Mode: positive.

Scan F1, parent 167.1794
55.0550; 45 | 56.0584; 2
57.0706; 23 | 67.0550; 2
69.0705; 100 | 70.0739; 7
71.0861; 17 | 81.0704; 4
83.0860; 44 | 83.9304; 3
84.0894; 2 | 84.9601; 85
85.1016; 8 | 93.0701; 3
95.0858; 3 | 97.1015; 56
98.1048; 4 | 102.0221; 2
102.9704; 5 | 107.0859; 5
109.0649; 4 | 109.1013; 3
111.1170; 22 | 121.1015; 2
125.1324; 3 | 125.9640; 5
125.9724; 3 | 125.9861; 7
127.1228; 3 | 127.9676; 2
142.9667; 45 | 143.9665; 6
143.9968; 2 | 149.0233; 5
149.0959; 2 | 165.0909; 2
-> Composition C12H23+; not identified further. RT = 55.6 min.
Peaks: 111.1170 C8H15+ loss of C4H8 | 97.1015 C7H13+ loss of C5H10 | 85.1016 C6H13+ loss of C6H10 | 83.0860 C6H11+ loss of C6H12 | 71.0861 C5H11+ loss of C7H12 | 69.0705 C5H9+ loss of C7H14 | 57.0706 C4H9+ | 55.0550 C4H7+

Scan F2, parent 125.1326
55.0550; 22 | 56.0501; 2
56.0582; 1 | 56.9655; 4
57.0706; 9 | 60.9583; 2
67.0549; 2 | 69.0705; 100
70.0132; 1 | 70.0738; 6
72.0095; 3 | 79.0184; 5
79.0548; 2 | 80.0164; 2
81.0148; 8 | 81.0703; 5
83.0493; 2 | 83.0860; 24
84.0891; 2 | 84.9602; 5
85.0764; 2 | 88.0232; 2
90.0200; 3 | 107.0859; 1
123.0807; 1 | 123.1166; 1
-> Composition C9H17+; not identified further. RT = 55.5 min.
Peaks: 83.0860 C6H11+ loss of C3H6 | 81.0703 C6H9+ loss of C3H8 | 69.0705 C5H9+ loss of C4H8 | 57.0706 C4H9+ loss of C5H8 | 55.0550 C4H7+ loss of C5H10

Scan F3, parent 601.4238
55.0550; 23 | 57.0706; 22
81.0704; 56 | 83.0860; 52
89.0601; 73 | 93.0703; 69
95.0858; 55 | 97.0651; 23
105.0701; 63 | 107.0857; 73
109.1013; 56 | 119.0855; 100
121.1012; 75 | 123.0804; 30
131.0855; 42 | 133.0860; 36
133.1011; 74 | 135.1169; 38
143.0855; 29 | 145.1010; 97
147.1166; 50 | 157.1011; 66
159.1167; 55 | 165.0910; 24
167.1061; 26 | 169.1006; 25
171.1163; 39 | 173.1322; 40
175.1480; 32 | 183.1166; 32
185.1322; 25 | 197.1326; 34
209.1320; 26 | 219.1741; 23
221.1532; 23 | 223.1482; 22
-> Composition C40H57O4+; not identified further. Likely class: Prenol lipids. RT = 55.3 min.
Peaks: 223.1482 C17H19+ | 221.1532 C14H21O2+ | 219.1741 C15H23O+ | 209.1320 C16H17+ | 197.1326 C15H17+ | 185.1322 C14H17+ | 183.1166 C14H15+ | 175.1480 C13H19+ | 173.1322 C13H17+ | 171.1163 C13H15+ | 169.1006 C13H13+ | 167.1061 C10H15O2+ | 165.0910 C10H13O2+ | 159.1167 C12H15+ | 157.1011 C12H13+ | 147.1166 C11H15+ | 145.1010 C11H13+ | 143.0855 C11H11+ | 135.1169 C10H15+ | 133.1011 C10H13+ | 131.0855 C10H11+ | 123.0804 C8H11O+ | 121.1012 C9H13+ | 119.0855 C9H11+ | 109.1013 C8H13+ | 107.0857 C8H11+ | 105.0701 C8H9+ | 97.0651 C6H9O+ | 95.0858 C7H11+ | 93.0703 C7H9+ | 83.0860 C6H11+ | 81.0704 C6H9+ | 57.0706 C4H9+ | 55.0550 C4H7+

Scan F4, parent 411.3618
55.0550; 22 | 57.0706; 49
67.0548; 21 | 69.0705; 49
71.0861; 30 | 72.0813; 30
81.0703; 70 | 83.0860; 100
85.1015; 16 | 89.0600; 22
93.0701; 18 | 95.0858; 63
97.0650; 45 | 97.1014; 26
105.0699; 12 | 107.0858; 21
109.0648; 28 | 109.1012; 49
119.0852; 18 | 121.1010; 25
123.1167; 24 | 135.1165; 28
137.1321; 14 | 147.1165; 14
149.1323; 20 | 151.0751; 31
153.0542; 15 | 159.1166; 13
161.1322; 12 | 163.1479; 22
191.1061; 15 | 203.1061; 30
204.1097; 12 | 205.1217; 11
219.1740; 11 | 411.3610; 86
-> Composition C29H47O+; not identified further. RT = 56.1 min.
Chance of each structure for C29H46O [M+H]+: 0.15 CCC(CCC(C)C1CCC2C3CC=C4CC(=O)C=CC4(C)C3CCC12C)C(C)C | 0.11 Stigmasta-3,5-dien-7-one, CCC(CCC(C)C1CCC2C3C(=O)C=C4C=CCCC4(C)C3CCC12C)C(C)C | 0.74 none of these
Peaks: 411.3610 precursor | 219.1740 C15H23O+ | 163.1479 C12H19+ | 161.1322 C12H17+ | 159.1166 C12H15+ | 149.1323 C11H17+ | 147.1165 C11H15+ | 137.1321 C10H17+ | 135.1165 C10H15+ | 123.1167 C9H15+ | 121.1010 C9H13+ | 119.0852 C9H11+ | 109.1012 C8H13+ | 109.0648 C7H9O+ | 107.0858 C8H11+ | 105.0699 C8H9+ | 97.1014 C7H13+ | 97.0650 C6H9O+ | 95.0858 C7H11+ | 93.0701 C7H9+ | 85.1015 C6H13+ | 83.0860 C6H11+ | 81.0703 C6H9+ | 71.0861 C5H11+ | 69.0705 C5H9+ | 67.0548 C5H7+ | 57.0706 C4H9+ | 55.0550 C4H7+

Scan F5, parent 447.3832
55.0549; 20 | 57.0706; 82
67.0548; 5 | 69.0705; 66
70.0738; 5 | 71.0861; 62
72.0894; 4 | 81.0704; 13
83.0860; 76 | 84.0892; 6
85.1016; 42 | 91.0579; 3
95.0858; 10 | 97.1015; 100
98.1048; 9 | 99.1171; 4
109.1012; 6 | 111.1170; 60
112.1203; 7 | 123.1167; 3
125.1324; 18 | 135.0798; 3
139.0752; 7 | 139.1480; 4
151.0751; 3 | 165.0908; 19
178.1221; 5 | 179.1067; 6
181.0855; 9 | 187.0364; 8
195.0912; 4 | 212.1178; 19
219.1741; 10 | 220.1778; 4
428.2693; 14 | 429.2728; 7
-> Composition C29H51O3+; not identified further. Likely class: Prenol lipids. RT = 55.8 min.
Chance of each structure for C29H50O3 [M+H]+: 0.30 Tocopherylquinone, CC1=C(C)C(=O)C(CCC(C)(O)CCCC(C)CCCC(C)CCCC(C)C)=C(C)C1=O | 0.16 Cc1c(O)c(C)c2c(c1CO)OC(C)(CCCC(C)CCCC(C)CCCC(C)C)CC2 | 0.10 CC1=C(C)C2(O)OC(C)(CCCC(C)CCCC(C)CCCC(C)C)CCC2=C(C)C1=O | 0.07 CC1=C(C)C2=C(CCC(C)(CCCC(C)CCCC(C)CCCC(C)C)O2)C(C)(O)C1=O | 0.06 Cc1c(C)c2c(c(C)c1OO)CCC(C)(CCCC(C)CCCC(C)CCCC(C)C)O2 | 0.31 none of these
Peaks: 219.1741 C15H23O+ | 181.0855 C10H13O3+ | 179.1067 C11H15O2+ | 165.0908 C10H13O2+ | 139.1480 C10H19+ | 139.0752 C8H11O2+ | 125.1324 C9H17+ | 111.1170 C8H15+ | 109.1012 C8H13+ | 99.1171 C7H15+ | 97.1015 C7H13+ | 95.0858 C7H11+ | 85.1016 C6H13+ | 83.0860 C6H11+ | 81.0704 C6H9+ | 71.0861 C5H11+ | 69.0705 C5H9+ | 67.0548 C5H7+ | 57.0706 C4H9+ | 55.0549 C4H7+

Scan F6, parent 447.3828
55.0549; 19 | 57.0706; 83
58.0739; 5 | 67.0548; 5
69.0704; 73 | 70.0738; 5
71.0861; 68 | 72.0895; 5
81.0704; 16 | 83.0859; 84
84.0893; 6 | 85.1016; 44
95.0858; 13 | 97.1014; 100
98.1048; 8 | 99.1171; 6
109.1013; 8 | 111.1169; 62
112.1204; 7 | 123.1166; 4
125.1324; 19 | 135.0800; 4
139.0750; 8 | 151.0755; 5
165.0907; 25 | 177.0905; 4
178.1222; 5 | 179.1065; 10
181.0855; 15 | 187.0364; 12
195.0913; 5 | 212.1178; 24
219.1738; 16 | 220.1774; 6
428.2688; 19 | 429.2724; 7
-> Composition C29H51O3+; not identified further. RT = 56.5 min.
Chance of each structure for C29H50O3 [M+H]+: 0.30 Tocopherylquinone, CC1=C(C)C(=O)C(CCC(C)(O)CCCC(C)CCCC(C)CCCC(C)C)=C(C)C1=O | 0.16 Cc1c(O)c(C)c2c(c1CO)OC(C)(CCCC(C)CCCC(C)CCCC(C)C)CC2 | 0.10 CC1=C(C)C2(O)OC(C)(CCCC(C)CCCC(C)CCCC(C)C)CCC2=C(C)C1=O | 0.07 CC1=C(C)C2=C(CCC(C)(CCCC(C)CCCC(C)CCCC(C)C)O2)C(C)(O)C1=O | 0.06 Cc1c(C)c2c(c(C)c1OO)CCC(C)(CCCC(C)CCCC(C)CCCC(C)C)O2 | 0.31 none of these
Peaks: 219.1738 C15H23O+ | 181.0855 C10H13O3+ | 179.1065 C11H15O2+ | 177.0905 C11H13O2+ | 165.0907 C10H13O2+ | 151.0755 C9H11O2+ | 139.0750 C8H11O2+ | 135.0800 C9H11O+ | 125.1324 C9H17+ | 123.1166 C9H15+ | 111.1169 C8H15+ | 109.1013 C8H13+ | 99.1171 C7H15+ | 97.1014 C7H13+ | 95.0858 C7H11+ | 85.1016 C6H13+ | 83.0859 C6H11+ | 81.0704 C6H9+ | 71.0861 C5H11+ | 69.0704 C5H9+ | 67.0548 C5H7+ | 57.0706 C4H9+ | 55.0549 C4H7+

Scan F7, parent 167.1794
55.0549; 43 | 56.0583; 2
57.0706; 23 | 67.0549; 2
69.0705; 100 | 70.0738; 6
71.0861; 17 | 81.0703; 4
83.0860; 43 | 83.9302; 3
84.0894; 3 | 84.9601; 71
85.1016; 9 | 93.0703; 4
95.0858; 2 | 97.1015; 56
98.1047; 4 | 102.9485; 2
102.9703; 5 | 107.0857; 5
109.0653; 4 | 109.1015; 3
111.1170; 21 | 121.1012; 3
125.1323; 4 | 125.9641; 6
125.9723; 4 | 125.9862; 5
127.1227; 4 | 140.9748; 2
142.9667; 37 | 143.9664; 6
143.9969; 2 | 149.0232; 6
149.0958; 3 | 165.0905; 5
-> Composition C12H23+; not identified further. RT = 55.9 min.
Peaks: 111.1170 C8H15+ loss of C4H8 | 97.1015 C7H13+ loss of C5H10 | 85.1016 C6H13+ loss of C6H10 | 83.0860 C6H11+ loss of C6H12 | 71.0861 C5H11+ loss of C7H12 | 69.0705 C5H9+ loss of C7H14 | 57.0706 C4H9+ | 55.0549 C4H7+

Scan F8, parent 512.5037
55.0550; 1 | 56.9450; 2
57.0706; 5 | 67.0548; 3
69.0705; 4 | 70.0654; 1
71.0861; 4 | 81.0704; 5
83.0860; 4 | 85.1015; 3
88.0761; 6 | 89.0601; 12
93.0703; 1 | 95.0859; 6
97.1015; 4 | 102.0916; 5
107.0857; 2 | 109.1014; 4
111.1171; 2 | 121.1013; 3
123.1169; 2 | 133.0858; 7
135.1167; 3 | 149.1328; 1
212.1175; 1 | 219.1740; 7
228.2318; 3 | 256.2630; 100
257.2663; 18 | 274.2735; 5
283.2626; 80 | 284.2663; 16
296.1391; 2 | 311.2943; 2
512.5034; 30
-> Composition C32H66NO3+; not identified further. RT = 55.8 min.
Peaks: 512.5034 precursor | 283.2626 C18H35O2+ | 274.2735 C16H36NO2+ | 256.2630 C16H34NO+ | 219.1740 C15H23O+ | 102.0916 C5H12NO+ | 97.1015 C7H13+ | 95.0859 C7H11+ | 88.0761 C4H10NO+ | 83.0860 C6H11+ | 81.0704 C6H9+ | 71.0861 C5H11+ | 57.0706 C4H9+

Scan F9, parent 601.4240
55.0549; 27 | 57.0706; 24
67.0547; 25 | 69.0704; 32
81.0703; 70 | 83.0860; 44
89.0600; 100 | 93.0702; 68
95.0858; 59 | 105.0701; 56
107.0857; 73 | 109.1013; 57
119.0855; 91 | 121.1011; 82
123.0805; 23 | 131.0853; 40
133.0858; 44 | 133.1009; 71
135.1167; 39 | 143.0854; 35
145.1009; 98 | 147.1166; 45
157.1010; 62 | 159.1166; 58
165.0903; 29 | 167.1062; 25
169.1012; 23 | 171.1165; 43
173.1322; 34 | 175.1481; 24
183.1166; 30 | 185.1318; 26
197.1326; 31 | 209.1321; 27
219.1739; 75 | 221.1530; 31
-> Composition C40H57O4+; not identified further. Likely class: Prenol lipids. RT = 56.5 min.
Peaks: 221.1530 C14H21O2+ | 219.1739 C15H23O+ | 209.1321 C16H17+ | 197.1326 C15H17+ | 185.1318 C14H17+ | 183.1166 C14H15+ | 175.1481 C13H19+ | 173.1322 C13H17+ | 171.1165 C13H15+ | 169.1012 C13H13+ | 167.1062 C10H15O2+ | 165.0903 C10H13O2+ | 159.1166 C12H15+ | 157.1010 C12H13+ | 147.1166 C11H15+ | 145.1009 C11H13+ | 143.0854 C11H11+ | 135.1167 C10H15+ | 133.1009 C10H13+ | 131.0853 C10H11+ | 123.0805 C8H11O+ | 121.1011 C9H13+ | 119.0855 C9H11+ | 109.1013 C8H13+ | 107.0857 C8H11+ | 105.0701 C8H9+ | 95.0858 C7H11+ | 93.0702 C7H9+ | 83.0860 C6H11+ | 81.0703 C6H9+ | 69.0704 C5H9+ | 67.0547 C5H7+ | 57.0706 C4H9+ | 55.0549 C4H7+

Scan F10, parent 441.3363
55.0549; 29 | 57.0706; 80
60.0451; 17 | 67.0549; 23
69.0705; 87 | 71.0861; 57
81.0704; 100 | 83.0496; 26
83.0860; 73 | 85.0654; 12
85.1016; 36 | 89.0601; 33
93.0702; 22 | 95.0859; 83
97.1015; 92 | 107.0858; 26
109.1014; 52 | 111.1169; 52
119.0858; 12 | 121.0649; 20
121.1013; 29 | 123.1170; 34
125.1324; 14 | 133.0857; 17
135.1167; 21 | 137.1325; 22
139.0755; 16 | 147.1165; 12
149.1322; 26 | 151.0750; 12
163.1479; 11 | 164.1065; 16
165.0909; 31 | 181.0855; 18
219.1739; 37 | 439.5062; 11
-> Composition C29H45O3+; not identified further. RT = 55.8 min.
Peaks: 219.1739 C15H23O+ | 181.0855 C10H13O3+ | 165.0909 C10H13O2+ | 163.1479 C12H19+ | 151.0750 C9H11O2+ | 149.1322 C11H17+ | 147.1165 C11H15+ | 139.0755 C8H11O2+ | 137.1325 C10H17+ | 135.1167 C10H15+ | 125.1324 C9H17+ | 123.1170 C9H15+ | 121.1013 C9H13+ | 121.0649 C8H9O+ | 119.0858 C9H11+ | 111.1169 C8H15+ | 109.1014 C8H13+ | 107.0858 C8H11+ | 97.1015 C7H13+ | 95.0859 C7H11+ | 93.0702 C7H9+ | 85.1016 C6H13+ | 85.0654 C5H9O+ | 83.0860 C6H11+ | 83.0496 C5H7O+ | 81.0704 C6H9+ | 71.0861 C5H11+ | 69.0705 C5H9+ | 67.0549 C5H7+ | 57.0706 C4H9+ | 55.0549 C4H7+

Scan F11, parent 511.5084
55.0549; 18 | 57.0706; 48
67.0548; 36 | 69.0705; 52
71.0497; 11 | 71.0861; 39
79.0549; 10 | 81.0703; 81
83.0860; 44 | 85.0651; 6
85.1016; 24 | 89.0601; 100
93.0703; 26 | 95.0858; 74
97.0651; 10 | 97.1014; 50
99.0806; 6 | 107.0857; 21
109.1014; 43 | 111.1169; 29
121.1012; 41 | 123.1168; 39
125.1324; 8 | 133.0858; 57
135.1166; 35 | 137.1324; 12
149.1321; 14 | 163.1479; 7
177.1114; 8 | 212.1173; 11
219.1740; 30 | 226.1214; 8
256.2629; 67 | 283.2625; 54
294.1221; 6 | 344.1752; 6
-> C33H67O3+; most likely C33H66O3 as [M+H]+. No structure assigned. RT = 56.9 min.
Peaks: 283.2625 C18H35O2+ | 163.1479 C12H19+ | 149.1321 C11H17+ | 137.1324 C10H17+ | 135.1166 C10H15+ | 125.1324 C9H17+ | 123.1168 C9H15+ | 121.1012 C9H13+ | 111.1169 C8H15+ | 109.1014 C8H13+ | 107.0857 C8H11+ | 99.0806 C6H11O+ | 97.1014 C7H13+ | 97.0651 C6H9O+ | 95.0858 C7H11+ | 93.0703 C7H9+ | 85.1016 C6H13+ | 85.0651 C5H9O+ | 83.0860 C6H11+ | 81.0703 C6H9+ | 79.0549 C6H7+ | 71.0861 C5H11+ | 71.0497 C4H7O+ | 69.0705 C5H9+ | 67.0548 C5H7+ | 57.0706 C4H9+ | 55.0549 C4H7+

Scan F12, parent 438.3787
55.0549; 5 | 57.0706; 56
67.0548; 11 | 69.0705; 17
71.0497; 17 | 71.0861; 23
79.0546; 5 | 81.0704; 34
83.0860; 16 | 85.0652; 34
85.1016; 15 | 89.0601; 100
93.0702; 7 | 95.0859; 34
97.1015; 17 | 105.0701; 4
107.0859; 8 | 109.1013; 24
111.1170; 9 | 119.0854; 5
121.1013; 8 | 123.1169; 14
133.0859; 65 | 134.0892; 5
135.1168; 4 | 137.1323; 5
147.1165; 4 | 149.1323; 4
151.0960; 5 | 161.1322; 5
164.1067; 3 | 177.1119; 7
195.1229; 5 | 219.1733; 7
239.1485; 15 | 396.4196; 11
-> C23H52NO6+; most likely C23H48O6 as [M+NH4]+. No structure assigned. Likely class: Organooxygen compounds. RT = 55.5 min.
Chance of each structure for C23H48O6 [M+NH4]+: 0.29 2-[2-[2-[2-(2-tridecoxyethoxy)ethoxy]ethoxy]ethoxy]ethanol, CCCCCCCCCCCCCOCCOCCOCCOCCOCCO | 0.71 none of these
Peaks: 239.1485 C10H23O6+ | 195.1229 C8H19O5+ | 161.1322 C12H17+ | 151.0960 C6H15O4+ | 149.1323 C11H17+ | 137.1323 C10H17+ | 135.1168 C10H15+ | 123.1169 C9H15+ | 121.1013 C9H13+ | 119.0854 C9H11+ | 111.1170 C8H15+ | 109.1013 C8H13+ | 107.0859 C8H11+ | 97.1015 C7H13+ | 95.0859 C7H11+ | 93.0702 C7H9+ | 85.1016 C6H13+ | 85.0652 C5H9O+ | 83.0860 C6H11+ | 81.0704 C6H9+ | 79.0546 C6H7+ | 71.0861 C5H11+ | 71.0497 C4H7O+ | 69.0705 C5H9+ | 67.0548 C5H7+ | 57.0706 C4H9+ | 55.0549 C4H7+

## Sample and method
Sample origin: Nelumbo nucifera
Mass spectrometer: Q Exactive
Study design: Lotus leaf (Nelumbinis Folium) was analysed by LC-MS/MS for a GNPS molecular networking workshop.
This injection: method: Q Exactive; material: leaf
Title: Workshop molecular network
MassIVE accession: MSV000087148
